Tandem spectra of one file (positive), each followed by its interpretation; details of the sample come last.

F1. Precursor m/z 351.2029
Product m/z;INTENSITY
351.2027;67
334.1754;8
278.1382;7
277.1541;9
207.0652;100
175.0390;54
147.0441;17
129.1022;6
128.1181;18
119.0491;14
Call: Likely formula C17H26N4O4 ([M+H]+, ion C17H27N4O4+). Class: Cinnamic acids and derivatives. RT 7.9 min.
Fragment ions: 119.0491 C8H7O+ | 128.1181 C6H14N3+ | 129.1022 C6H13N2O+ | 147.0441 C9H7O2+ | 175.0390 C10H7O3+ | 207.0652 C11H11O4+ | 277.1541 C15H21N2O3+ (loss of C2H6N2O) | 278.1382 C15H20NO4+ (loss of C2H7N3) | 334.1754 C17H24N3O4+ (loss of NH3) | 351.2027 C17H27N4O4+ precursor
Candidates for C17H26N4O4 [M+H]+, with the chance of each: CNC(=N)NCCCCNC(=O)C=Cc1cc(OC)c(O)c(OC)c1 (in silico), p=11% | something else, p=89%

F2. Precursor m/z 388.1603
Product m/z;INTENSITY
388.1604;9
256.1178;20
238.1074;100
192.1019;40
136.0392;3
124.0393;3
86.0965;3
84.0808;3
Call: Formula only (level 4): ion C17H26NO9+; adduct uncertain. RT 8.0 min.
Fragment ions: 192.1019 C11H14NO2+ | 238.1074 C12H16NO4+ | 256.1178 C12H18NO5+ | 388.1604 C17H26NO9+ precursor

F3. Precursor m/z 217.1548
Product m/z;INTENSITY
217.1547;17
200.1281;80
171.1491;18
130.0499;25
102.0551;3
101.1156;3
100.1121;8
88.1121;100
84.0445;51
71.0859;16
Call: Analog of Theanine (CCNC(=O)CCC(N)C(=O)O); mass difference +42.0470, +C3H6. That gives C10H20N2O3 ([M+H]+). The link is tentative. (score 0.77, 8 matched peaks). RT 8.0 min.
Fragment ions: 84.0445 C4H6NO+ | 88.1121 C5H14N+ | 130.0499 C5H8NO3+ (loss of C5H13N) | 171.1491 C9H19N2O+ (loss of CH2O2) | 200.1281 C10H18NO3+ (loss of NH3) | 217.1547 C10H21N2O3+ precursor

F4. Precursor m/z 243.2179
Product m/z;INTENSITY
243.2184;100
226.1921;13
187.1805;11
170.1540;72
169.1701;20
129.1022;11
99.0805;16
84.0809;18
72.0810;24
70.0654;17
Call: Likely formula C12H26N4O ([M+H]+, ion C12H27N4O+). RT 8.0 min.
Fragment ions: 70.0654 C4H8N+ | 72.0810 C4H10N+ | 84.0809 C5H10N+ | 99.0805 C6H11O+ | 129.1022 C6H13N2O+ | 169.1701 C10H21N2+ (loss of C2H6N2O) | 170.1540 C10H20NO+ (loss of C2H7N3) | 187.1805 C10H23N2O+ (loss of C2H4N2) | 226.1921 C12H24N3O+ (loss of NH3) | 243.2184 C12H27N4O+ precursor

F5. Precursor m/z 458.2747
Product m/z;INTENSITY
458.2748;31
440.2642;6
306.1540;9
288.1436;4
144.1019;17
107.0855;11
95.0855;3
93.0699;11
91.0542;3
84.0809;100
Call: Ion formula probably C23H40NO8+. RT 8.0 min.
Fragment ions: 84.0809 C5H10N+ | 93.0699 C7H9+ | 107.0855 C8H11+ | 144.1019 C7H14NO2+ | 288.1436 C13H22NO6+ | 306.1540 C13H24NO7+ | 440.2642 C23H38NO7+ (loss of H2O) | 458.2748 C23H40NO8+ precursor

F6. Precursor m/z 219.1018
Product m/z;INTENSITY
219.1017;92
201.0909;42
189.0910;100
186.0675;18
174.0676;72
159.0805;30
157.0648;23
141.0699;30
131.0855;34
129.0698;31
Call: Ion formula C13H15O3+; adduct and structure open. RT 8.0 min.
Fragment ions: 129.0698 C10H9+ (loss of C3H6O3) | 131.0855 C10H11+ (loss of C3H4O3) | 141.0699 C11H9+ (loss of C2H6O3) | 157.0648 C11H9O+ (loss of C2H6O2) | 159.0805 C11H11O+ (loss of C2H4O2) | 174.0676 C11H10O2+• | 186.0675 C12H10O2+• | 189.0910 C12H13O2+ (loss of CH2O) | 201.0909 C13H13O2+ (loss of H2O) | 219.1017 C13H15O3+ precursor

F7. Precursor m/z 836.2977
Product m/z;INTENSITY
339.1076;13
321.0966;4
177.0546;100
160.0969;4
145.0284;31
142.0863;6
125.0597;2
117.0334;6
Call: No annotation. RT 8.0 min.

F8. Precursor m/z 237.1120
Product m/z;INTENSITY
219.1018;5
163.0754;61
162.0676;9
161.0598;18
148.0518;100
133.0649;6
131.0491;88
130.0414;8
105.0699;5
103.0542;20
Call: Ion formula C13H17O4+; adduct and structure open. RT 8.0 min.
Fragment ions: 103.0542 C8H7+ | 105.0699 C8H9+ | 131.0491 C9H7O+ | 133.0649 C9H9O+ | 148.0518 C9H8O2+• | 161.0598 C10H9O2+ (loss of C3H8O2) | 163.0754 C10H11O2+ (loss of C3H6O2) | 219.1018 C13H15O3+ (loss of H2O)

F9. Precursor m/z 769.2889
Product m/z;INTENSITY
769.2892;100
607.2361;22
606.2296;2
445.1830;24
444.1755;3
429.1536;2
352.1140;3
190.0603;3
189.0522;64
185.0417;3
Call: Likely formula C34H50O18 ([M+Na]+, ion C34H50NaO18+). Class: Lignan glycosides. RT 8.0 min.
Fragment ions: 185.0417 C6H10NaO5+ | 189.0522 C9H10NaO3+ | 445.1830 C22H30NaO8+ | 607.2361 C28H40NaO13+ | 769.2892 C34H50NaO18+ precursor
Candidates for C34H50O18 [M+Na]+, with the chance of each: COc1cc(CC(CO)C(CO)Cc2cc(OC)c(OC3OC(CO)C(O)C(O)C3O)c(OC)c2)cc(OC)c1OC1OC(CO)C(O)C(O)C1O (in silico), p=22% | something else, p=78%

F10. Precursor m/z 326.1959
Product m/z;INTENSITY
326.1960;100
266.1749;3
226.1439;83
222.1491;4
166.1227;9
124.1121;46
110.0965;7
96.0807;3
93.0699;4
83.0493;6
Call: Ion formula C17H28NO5+; adduct and structure open. Class: Tropane alkaloids. RT 8.0 min.
Fragment ions: 83.0493 C5H7O+ | 93.0699 C7H9+ | 110.0965 C7H12N+ | 124.1121 C8H14N+ | 166.1227 C10H16NO+ | 222.1491 C13H20NO2+ | 226.1439 C12H20NO3+ | 326.1960 C17H28NO5+ precursor

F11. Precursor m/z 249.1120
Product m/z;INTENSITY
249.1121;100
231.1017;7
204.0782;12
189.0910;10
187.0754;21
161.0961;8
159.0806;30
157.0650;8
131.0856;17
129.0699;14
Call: Ion formula C14H17O4+; adduct and structure open. RT 8.0 min.
Fragment ions: 129.0699 C10H9+ | 131.0856 C10H11+ | 157.0650 C11H9O+ (loss of C3H8O3) | 159.0806 C11H11O+ (loss of C3H6O3) | 161.0961 C11H13O+ (loss of C3H4O3) | 187.0754 C12H11O2+ (loss of C2H6O2) | 189.0910 C12H13O2+ (loss of C2H4O2) | 204.0782 C12H12O3+• | 231.1017 C14H15O3+ (loss of H2O) | 249.1121 C14H17O4+ precursor

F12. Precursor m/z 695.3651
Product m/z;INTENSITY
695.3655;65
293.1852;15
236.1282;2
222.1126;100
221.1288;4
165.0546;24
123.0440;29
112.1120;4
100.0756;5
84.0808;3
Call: Ion formula C37H51N4O9+; adduct and structure open. Class: Phenols. RT 8.1 min.
Fragment ions: 100.0756 C5H10NO+ | 123.0440 C7H7O2+ | 165.0546 C9H9O3+ | 221.1288 C12H17N2O2+ | 222.1126 C12H16NO3+ | 293.1852 C16H25N2O3+ | 695.3655 C37H51N4O9+ precursor

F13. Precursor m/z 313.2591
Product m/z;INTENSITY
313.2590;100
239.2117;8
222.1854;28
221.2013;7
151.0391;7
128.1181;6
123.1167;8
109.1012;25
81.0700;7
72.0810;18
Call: Best formula C16H32N4O2 as [M+H]+; not identified further. RT 8.1 min.
Fragment ions: 72.0810 C4H10N+ | 81.0700 C6H9+ | 109.1012 C8H13+ | 123.1167 C9H15+ | 128.1181 C6H14N3+ | 221.2013 C14H25N2+ (loss of C2H8N2O2) | 222.1854 C14H24NO+ (loss of C2H9N3O) | 239.2117 C14H27N2O+ (loss of C2H6N2O) | 313.2590 C16H33N4O2+ precursor

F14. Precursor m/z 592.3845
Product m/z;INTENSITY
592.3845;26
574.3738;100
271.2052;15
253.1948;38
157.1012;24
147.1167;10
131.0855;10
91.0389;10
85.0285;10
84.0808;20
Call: Likely formula C33H53NO8 ([M+H]+, ion C33H54NO8+). Class: Steroids and steroid derivatives. RT 8.1 min.
Fragment ions: 84.0808 C5H10N+ | 85.0285 C4H5O2+ | 91.0389 C3H7O3+ | 131.0855 C10H11+ | 147.1167 C11H15+ | 157.1012 C12H13+ | 253.1948 C19H25+ | 271.2052 C19H27O+ | 574.3738 C33H52NO7+ (loss of H2O) | 592.3845 C33H54NO8+ precursor
Candidates for C33H53NO8 [M+H]+, with the chance of each: CC1CNC2(OC3CC4C5CC=C6CC(OC7OC(CO)C(O)C(O)C7O)CCC6(C)C5CCC4(C)C3C2C)C(O)C1 (in silico), p=15% | something else, p=85%

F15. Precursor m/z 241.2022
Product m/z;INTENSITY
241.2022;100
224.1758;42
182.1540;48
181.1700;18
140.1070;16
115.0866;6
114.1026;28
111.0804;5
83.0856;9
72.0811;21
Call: Level 3: related to the [M+H]+ ion of a known compound, CCCCCCC(=O)NCCCCN=C(N)N, with -H2 (-2.0157 Da). Likely C12H24N4O, observed as [M+H]+. Most simply two fewer hydrogens (one more ring or double bond), position undetermined. RT 8.1 min.
Fragment ions: 72.0811 C4H10N+ | 83.0856 C6H11+ | 111.0804 C7H11O+ | 114.1026 C5H12N3+ | 115.0866 C5H11N2O+ | 140.1070 C8H14NO+ | 181.1700 C11H21N2+ (loss of CH4N2O) | 182.1540 C11H20NO+ (loss of CH5N3) | 224.1758 C12H22N3O+ (loss of NH3) | 241.2022 C12H25N4O+ precursor

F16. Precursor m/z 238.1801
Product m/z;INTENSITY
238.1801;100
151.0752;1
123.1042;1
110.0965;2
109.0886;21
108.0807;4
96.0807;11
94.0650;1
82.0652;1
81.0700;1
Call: Ion formula C14H24NO2+; adduct and structure open. RT 8.1 min.
Fragment ions: 82.0652 C5H8N+ | 94.0650 C6H8N+ | 96.0807 C6H10N+ | 108.0807 C7H10N+ | 110.0965 C7H12N+ | 238.1801 C14H24NO2+ precursor

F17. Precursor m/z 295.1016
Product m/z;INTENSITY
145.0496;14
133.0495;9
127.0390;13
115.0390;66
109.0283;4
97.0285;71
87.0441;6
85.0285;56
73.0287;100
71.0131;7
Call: Ion formula C11H19O9+; adduct and structure open. RT 8.1 min.
Fragment ions: 71.0131 C3H3O2+ | 73.0287 C3H5O2+ | 85.0285 C4H5O2+ | 87.0441 C4H7O2+ | 97.0285 C5H5O2+ | 115.0390 C5H7O3+ | 127.0390 C6H7O3+ | 133.0495 C5H9O4+ | 145.0496 C6H9O4+

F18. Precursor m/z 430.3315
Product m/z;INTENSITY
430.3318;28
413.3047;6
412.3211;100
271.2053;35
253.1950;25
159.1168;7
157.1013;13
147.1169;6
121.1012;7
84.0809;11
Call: Likely formula C27H43NO3 ([M+H]+, ion C27H44NO3+). RT 8.1 min.
Fragment ions: 84.0809 C5H10N+ | 121.1012 C9H13+ | 147.1169 C11H15+ | 157.1013 C12H13+ | 159.1168 C12H15+ | 253.1950 C19H25+ | 271.2053 C19H27O+ | 412.3211 C27H42NO2+ (loss of H2O) | 413.3047 C27H41O3+ (loss of NH3) | 430.3318 C27H44NO3+ precursor

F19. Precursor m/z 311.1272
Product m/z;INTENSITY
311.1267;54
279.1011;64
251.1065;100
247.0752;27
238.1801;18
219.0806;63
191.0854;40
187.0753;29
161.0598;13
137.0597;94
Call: Ion formula C19H19O4+; adduct and structure open. RT 8.1 min.
Fragment ions: 137.0597 C8H9O2+ | 161.0598 C10H9O2+ | 187.0753 C12H11O2+ | 191.0854 C15H11+ | 219.0806 C16H11O+ (loss of C3H8O3) | 247.0752 C17H11O2+ (loss of C2H8O2) | 251.1065 C17H15O2+ (loss of C2H4O2) | 279.1011 C18H15O3+ (loss of CH4O) | 311.1267 C19H19O4+ precursor

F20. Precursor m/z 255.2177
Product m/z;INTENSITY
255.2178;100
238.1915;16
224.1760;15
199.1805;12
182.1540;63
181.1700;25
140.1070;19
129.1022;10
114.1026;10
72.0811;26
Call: Ion formula C13H27N4O+; adduct and structure open. RT 8.2 min.
Fragment ions: 72.0811 C4H10N+ | 114.1026 C5H12N3+ | 129.1022 C6H13N2O+ | 140.1070 C8H14NO+ | 181.1700 C11H21N2+ (loss of C2H6N2O) | 182.1540 C11H20NO+ (loss of C2H7N3) | 199.1805 C11H23N2O+ (loss of C2H4N2) | 224.1760 C12H22N3O+ (loss of CH5N) | 238.1915 C13H24N3O+ (loss of NH3) | 255.2178 C13H27N4O+ precursor

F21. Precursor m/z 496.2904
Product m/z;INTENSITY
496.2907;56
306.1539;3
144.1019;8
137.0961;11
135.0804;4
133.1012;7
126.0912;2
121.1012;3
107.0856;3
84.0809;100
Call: Ion formula C26H42NO8+; adduct and structure open. Class: Fatty Acyls. RT 8.2 min.
Fragment ions: 84.0809 C5H10N+ | 133.1012 C10H13+ | 135.0804 C9H11O+ | 137.0961 C9H13O+ | 144.1019 C7H14NO2+ | 496.2907 C26H42NO8+ precursor

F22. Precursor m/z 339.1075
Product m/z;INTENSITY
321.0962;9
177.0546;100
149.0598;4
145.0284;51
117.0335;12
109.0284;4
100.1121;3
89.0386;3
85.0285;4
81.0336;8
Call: Ion formula C16H19O8+; adduct and structure open. Class: Cinnamic acids and derivatives. RT 8.2 min.
Fragment ions: 81.0336 C5H5O+ | 85.0285 C4H5O2+ | 117.0335 C8H5O+ | 145.0284 C9H5O2+ | 149.0598 C9H9O2+ | 177.0546 C10H9O3+ | 321.0962 C16H17O7+ (loss of H2O)

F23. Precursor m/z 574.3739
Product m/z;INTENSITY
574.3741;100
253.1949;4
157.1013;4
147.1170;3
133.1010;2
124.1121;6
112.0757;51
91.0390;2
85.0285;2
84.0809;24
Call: Ion formula C33H52NO7+; adduct and structure open. RT 8.2 min.
Fragment ions: 84.0809 C5H10N+ | 85.0285 C4H5O2+ | 91.0390 C3H7O3+ | 112.0757 C6H10NO+ | 124.1121 C8H14N+ | 133.1010 C10H13+ | 147.1170 C11H15+ | 157.1013 C12H13+ | 253.1949 C19H25+ | 574.3741 C33H52NO7+ precursor

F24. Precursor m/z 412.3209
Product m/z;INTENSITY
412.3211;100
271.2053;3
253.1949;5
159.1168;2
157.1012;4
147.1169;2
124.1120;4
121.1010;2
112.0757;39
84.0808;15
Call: Ion formula C27H42NO2+; adduct and structure open. Class: Steroids and steroid derivatives. RT 8.2 min.
Fragment ions: 84.0808 C5H10N+ | 112.0757 C6H10NO+ | 121.1010 C9H13+ | 124.1120 C8H14N+ | 147.1169 C11H15+ | 157.1012 C12H13+ | 159.1168 C12H15+ | 253.1949 C19H25+ | 271.2053 C19H27O+ | 412.3211 C27H42NO2+ precursor

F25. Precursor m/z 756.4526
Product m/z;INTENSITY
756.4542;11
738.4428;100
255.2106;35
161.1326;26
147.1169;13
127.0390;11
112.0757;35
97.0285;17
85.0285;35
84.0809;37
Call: Likely formula C39H65NO13 ([M+H]+, ion C39H66NO13+). Class: Steroids and steroid derivatives. RT 8.3 min.
Fragment ions: 84.0809 C5H10N+ | 85.0285 C4H5O2+ | 97.0285 C5H5O2+ | 112.0757 C6H10NO+ | 127.0390 C6H7O3+ | 147.1169 C11H15+ | 161.1326 C12H17+ | 255.2106 C19H27+ | 738.4428 C39H64NO12+ (loss of H2O) | 756.4542 C39H66NO13+ precursor
Candidates for C39H65NO13 [M+H]+, with the chance of each: CC1CNC2(OC3CC4C5CCC6CC(OC7OC(CO)C(OC8OC(CO)C(O)C(O)C8O)C(O)C7O)CCC6(C)C5CCC4(C)C3C2C)C(O)C1 (in silico), p=7% | CC1CNC2(OC3CC4C5CCC6CC(OC7OC(CO)C(O)C(O)C7OC7OC(CO)C(O)C(O)C7O)CCC6(C)C5CCC4(C)C3C2C)C(O)C1 (in silico), p=6% | something else, p=87%

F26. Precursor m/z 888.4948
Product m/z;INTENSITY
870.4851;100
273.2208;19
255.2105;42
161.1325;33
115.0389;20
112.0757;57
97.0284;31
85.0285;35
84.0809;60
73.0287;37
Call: Likely formula C44H73NO17 ([M+H]+, ion C44H74NO17+). RT 8.3 min.
Fragment ions: 73.0287 C3H5O2+ | 84.0809 C5H10N+ | 85.0285 C4H5O2+ | 97.0284 C5H5O2+ | 112.0757 C6H10NO+ | 115.0389 C5H7O3+ | 161.1325 C12H17+ | 255.2105 C19H27+ | 273.2208 C19H29O+ | 870.4851 C44H72NO16+ (loss of H2O)

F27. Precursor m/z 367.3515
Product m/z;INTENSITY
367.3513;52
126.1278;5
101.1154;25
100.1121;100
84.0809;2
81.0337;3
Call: Unassigned. RT 8.3 min.

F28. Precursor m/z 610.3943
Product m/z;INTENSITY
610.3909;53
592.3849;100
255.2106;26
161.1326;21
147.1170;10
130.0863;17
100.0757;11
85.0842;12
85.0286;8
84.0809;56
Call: Not annotated. RT 8.3 min.

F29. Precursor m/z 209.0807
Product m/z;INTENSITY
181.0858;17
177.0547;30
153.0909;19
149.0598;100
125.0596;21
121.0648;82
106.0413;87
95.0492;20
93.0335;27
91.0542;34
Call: Ion formula C11H13O4+; adduct and structure open. RT 8.3 min.
Fragment ions: 91.0542 C7H7+ | 93.0335 C6H5O+ | 95.0492 C6H7O+ | 106.0413 C7H6O+• | 121.0648 C8H9O+ (loss of C3H4O3) | 125.0596 C7H9O2+ (loss of C4H4O2) | 149.0598 C9H9O2+ (loss of C2H4O2) | 153.0909 C9H13O2+ (loss of C2O2) | 177.0547 C10H9O3+ (loss of CH4O) | 181.0858 C10H13O3+ (loss of CO)

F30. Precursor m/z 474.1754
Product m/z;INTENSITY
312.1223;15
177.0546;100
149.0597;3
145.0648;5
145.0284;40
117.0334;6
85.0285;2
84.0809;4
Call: Ion formula probably C24H28NO9+. RT 8.3 min.
Fragment ions: 117.0334 C8H5O+ | 145.0284 C9H5O2+ | 145.0648 C10H9O+ | 177.0546 C10H9O3+ | 312.1223 C18H18NO4+

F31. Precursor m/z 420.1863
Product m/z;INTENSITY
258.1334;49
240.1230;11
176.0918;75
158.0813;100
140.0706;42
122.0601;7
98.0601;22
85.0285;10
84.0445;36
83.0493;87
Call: Ion formula C18H30NO10+; adduct and structure open. RT 8.3 min.
Fragment ions: 83.0493 C5H7O+ | 84.0445 C4H6NO+ | 85.0285 C4H5O2+ | 98.0601 C5H8NO+ | 122.0601 C7H8NO+ | 140.0706 C7H10NO2+ | 158.0813 C7H12NO3+ | 176.0918 C7H14NO4+ | 240.1230 C12H18NO4+ | 258.1334 C12H20NO5+

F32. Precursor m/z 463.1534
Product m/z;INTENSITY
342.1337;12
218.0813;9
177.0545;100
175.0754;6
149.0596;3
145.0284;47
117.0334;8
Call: Likely formula C22H26N2O7S ([M+H]+, ion C22H27N2O7S+). RT 8.3 min.
Fragment ions: 117.0334 C8H5O+ | 145.0284 C9H5O2+ | 175.0754 C11H11O2+ | 177.0545 C10H9O3+ | 218.0813 C12H12NO3+ | 342.1337 C19H20NO5+
Candidates for C22H26N2O7S [M+H]+, with the chance of each: COc1cc(C=CC(=O)NCC(SCC(N)C(=O)O)c2ccc(O)c(OC)c2)ccc1O (in silico), p=14% | something else, p=86%

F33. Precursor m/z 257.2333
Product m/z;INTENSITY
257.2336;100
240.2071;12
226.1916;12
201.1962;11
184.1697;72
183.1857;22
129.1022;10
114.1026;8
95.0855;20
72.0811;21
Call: Likely formula C13H28N4O ([M+H]+, ion C13H29N4O+). RT 8.3 min.
Fragment ions: 72.0811 C4H10N+ | 95.0855 C7H11+ | 114.1026 C5H12N3+ | 129.1022 C6H13N2O+ | 183.1857 C11H23N2+ (loss of C2H6N2O) | 184.1697 C11H22NO+ (loss of C2H7N3) | 201.1962 C11H25N2O+ (loss of C2H4N2) | 226.1916 C12H24N3O+ (loss of CH5N) | 240.2071 C13H26N3O+ (loss of NH3) | 257.2336 C13H29N4O+ precursor

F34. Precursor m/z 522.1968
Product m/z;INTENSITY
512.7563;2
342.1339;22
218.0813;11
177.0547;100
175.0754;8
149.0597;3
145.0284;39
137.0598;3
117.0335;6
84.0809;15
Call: Likely formula C25H31NO11 ([M+H]+, ion C25H32NO11+). RT 8.3 min.
Fragment ions: 84.0809 C5H10N+ | 117.0335 C8H5O+ | 145.0284 C9H5O2+ | 175.0754 C11H11O2+ | 177.0547 C10H9O3+ | 218.0813 C12H12NO3+ | 342.1339 C19H20NO5+
Candidates for C25H31NO11 [M+H]+, with the chance of each: COc1cc(C=CC(=O)NCC(OC2OC(CO)C(O)C(O)C2O)c2ccc(O)c(OC)c2)ccc1O (in silico), p=12% | something else, p=88%

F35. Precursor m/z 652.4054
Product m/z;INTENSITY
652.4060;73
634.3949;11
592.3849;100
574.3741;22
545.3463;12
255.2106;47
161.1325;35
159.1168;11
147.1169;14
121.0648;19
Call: Likely formula C35H57NO10 ([M+H]+, ion C35H58NO10+). Class: Steroids and steroid derivatives. RT 8.4 min.
Fragment ions: 121.0648 C8H9O+ | 147.1169 C11H15+ | 159.1168 C12H15+ | 161.1325 C12H17+ | 255.2106 C19H27+ | 545.3463 C32H49O7+ | 574.3741 C33H52NO7+ (loss of C2H6O3) | 592.3849 C33H54NO8+ (loss of C2H4O2) | 634.3949 C35H56NO9+ (loss of H2O) | 652.4060 C35H58NO10+ precursor
Candidates for C35H57NO10 [M+H]+, with the chance of each: CC(=O)OC1CC(CO)CNC12OC1CC3C4CCC5CC(OC6OC(CO)C(O)C(O)C6O)CCC5(C)C4CCC3(C)C1C2C (in silico), p=11% | something else, p=89%

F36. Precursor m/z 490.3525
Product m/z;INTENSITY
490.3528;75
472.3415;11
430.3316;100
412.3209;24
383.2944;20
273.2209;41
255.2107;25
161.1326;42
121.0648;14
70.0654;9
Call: Ion formula C29H48NO5+; adduct and structure open. Class: Steroids and steroid derivatives. RT 8.4 min.
Fragment ions: 70.0654 C4H8N+ | 121.0648 C8H9O+ | 161.1326 C12H17+ | 255.2107 C19H27+ | 273.2209 C19H29O+ | 383.2944 C26H39O2+ | 412.3209 C27H42NO2+ (loss of C2H6O3) | 430.3316 C27H44NO3+ (loss of C2H4O2) | 472.3415 C29H46NO4+ (loss of H2O) | 490.3528 C29H48NO5+ precursor

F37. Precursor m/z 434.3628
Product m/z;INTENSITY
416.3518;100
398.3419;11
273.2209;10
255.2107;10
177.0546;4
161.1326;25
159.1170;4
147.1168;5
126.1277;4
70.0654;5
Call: Likely formula C27H47NO3 ([M+H]+, ion C27H48NO3+). Class: Steroids and steroid derivatives. RT 8.4 min.
Fragment ions: 70.0654 C4H8N+ | 126.1277 C8H16N+ | 147.1168 C11H15+ | 159.1170 C12H15+ | 161.1326 C12H17+ | 273.2209 C19H29O+ | 398.3419 C27H44NO+ (loss of 2 H2O) | 416.3518 C27H46NO2+ (loss of H2O)

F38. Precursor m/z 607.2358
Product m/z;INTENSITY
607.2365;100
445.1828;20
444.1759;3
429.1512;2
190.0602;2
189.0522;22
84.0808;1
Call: Likely formula C28H40O13 ([M+Na]+, ion C28H40NaO13+). RT 8.4 min.
Fragment ions: 189.0522 C9H10NaO3+ | 190.0602 C9H11NaO3+• | 429.1512 C21H26NaO8+ | 444.1759 C22H29NaO8+• | 445.1828 C22H30NaO8+ | 607.2365 C28H40NaO13+ precursor
Candidates for C28H40O13 [M+Na]+, with the chance of each: COc1cc(CC(CO)C(CO)Cc2cc(OC)c(OC3OC(CO)C(O)C(O)C3O)c(OC)c2)cc(OC)c1O, p=45% | COCC(Cc1cc(OC)c(O)c(OC)c1)C(COC1OC(CO)C(O)C(O)C1O)Cc1cc(O)c(O)c(OC)c1, p=4% | COc1cc(CC(CO)C(COC2OC(CO)C(O)C(O)C2O)Cc2cc(OC)c(O)c(OC)c2)cc(OC)c1O, p=3% | something else, p=48%

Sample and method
Organism: Solanum lycopersicum
Instrument: Q Exactive
Run details: material: Roots; extract: methanol-water (1:1); method: Scherzo column, positive ESI, Q Exactive
Study: Tomato Endophyte Positive Mode
